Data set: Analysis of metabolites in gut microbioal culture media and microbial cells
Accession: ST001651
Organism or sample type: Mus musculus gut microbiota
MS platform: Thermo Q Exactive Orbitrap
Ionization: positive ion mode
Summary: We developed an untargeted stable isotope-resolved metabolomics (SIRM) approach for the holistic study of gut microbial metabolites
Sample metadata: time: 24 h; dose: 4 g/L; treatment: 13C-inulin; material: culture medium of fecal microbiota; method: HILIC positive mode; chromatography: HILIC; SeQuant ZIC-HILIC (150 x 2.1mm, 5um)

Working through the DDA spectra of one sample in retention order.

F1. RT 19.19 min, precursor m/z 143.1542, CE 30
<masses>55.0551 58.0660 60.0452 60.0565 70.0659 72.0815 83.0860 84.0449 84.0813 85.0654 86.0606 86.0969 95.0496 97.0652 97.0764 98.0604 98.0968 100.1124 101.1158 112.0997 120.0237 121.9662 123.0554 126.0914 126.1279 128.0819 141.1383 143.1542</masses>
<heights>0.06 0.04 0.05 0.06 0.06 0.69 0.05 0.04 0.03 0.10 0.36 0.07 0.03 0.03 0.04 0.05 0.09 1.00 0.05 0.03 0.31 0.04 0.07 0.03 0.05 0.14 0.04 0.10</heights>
<assignment>"C4H7+ (loss of C4H12N2)" "C3H8N+ (loss of C5H11N)" "" "" "C4H8N+ (loss of C4H11N)" "C4H10N+ (loss of C4H9N)" "C6H11+ (loss of C2H8N2)" "" "" "" "" "C5H12N+ (loss of C3H7N)" "" "" "" "" "C6H12N+ (loss of C2H7N)" "C6H14N+ (loss of C2H5N)" "" "" "" "" "" "" "C8H16N+ (loss of NH3)" "" "" "precursor"</assignment>
Result: Composition C8H19N2+; not identified further. Estimated probability 0.96.

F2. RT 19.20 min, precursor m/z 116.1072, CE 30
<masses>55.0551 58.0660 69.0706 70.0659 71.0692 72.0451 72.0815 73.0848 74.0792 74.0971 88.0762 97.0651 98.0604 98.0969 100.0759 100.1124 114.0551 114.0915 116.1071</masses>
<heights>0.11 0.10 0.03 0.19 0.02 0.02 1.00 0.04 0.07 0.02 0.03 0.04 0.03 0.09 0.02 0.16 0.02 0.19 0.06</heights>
<assignment>"C4H7+ (loss of C2H7NO)" "C3H8N+ (loss of C3H6O)" "" "C4H8N+ (loss of C2H6O)" "" "" "C4H10N+ (loss of C2H4O)" "" "" "" "" "" "" "C6H12N+ (loss of H2O)" "" "" "" "" "precursor"</assignment>
Result: Composition C6H14NO+; not identified further. Estimated probability 0.99.

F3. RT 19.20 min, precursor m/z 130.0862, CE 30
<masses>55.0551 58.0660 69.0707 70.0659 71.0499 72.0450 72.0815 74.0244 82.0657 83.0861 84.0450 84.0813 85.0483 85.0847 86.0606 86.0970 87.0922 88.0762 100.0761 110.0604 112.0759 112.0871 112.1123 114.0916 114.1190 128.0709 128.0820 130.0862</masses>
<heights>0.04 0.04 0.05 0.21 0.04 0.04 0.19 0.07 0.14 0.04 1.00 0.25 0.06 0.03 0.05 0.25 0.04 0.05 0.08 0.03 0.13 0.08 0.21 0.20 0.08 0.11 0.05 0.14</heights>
<assignment>"" "C3H8N+ (loss of C3H4O2)" "C5H9+ (loss of CH3NO2)" "C4H8N+ (loss of C2H4O2)" "" "" "C4H10N+ (loss of C2H2O2)" "C2H4NO2+ (loss of C4H8)" "C5H8N+ (loss of CH4O2)" "" "C4H6NO+ (loss of C2H6O)" "C5H10N+ (loss of CH2O2)" "" "" "C4H8NO+ (loss of C2H4O)" "C5H12N+ (loss of CO2)" "" "C4H10NO+ (loss of C2H2O)" "C5H10NO+ (loss of CH2O)" "" "C6H10NO+ (loss of H2O)" "" "" "" "" "" "" "precursor"</assignment>
Result: Ion C6H12NO2+, likely [M+H]+ of C6H11NO2; structure open. Estimated probability 0.92.
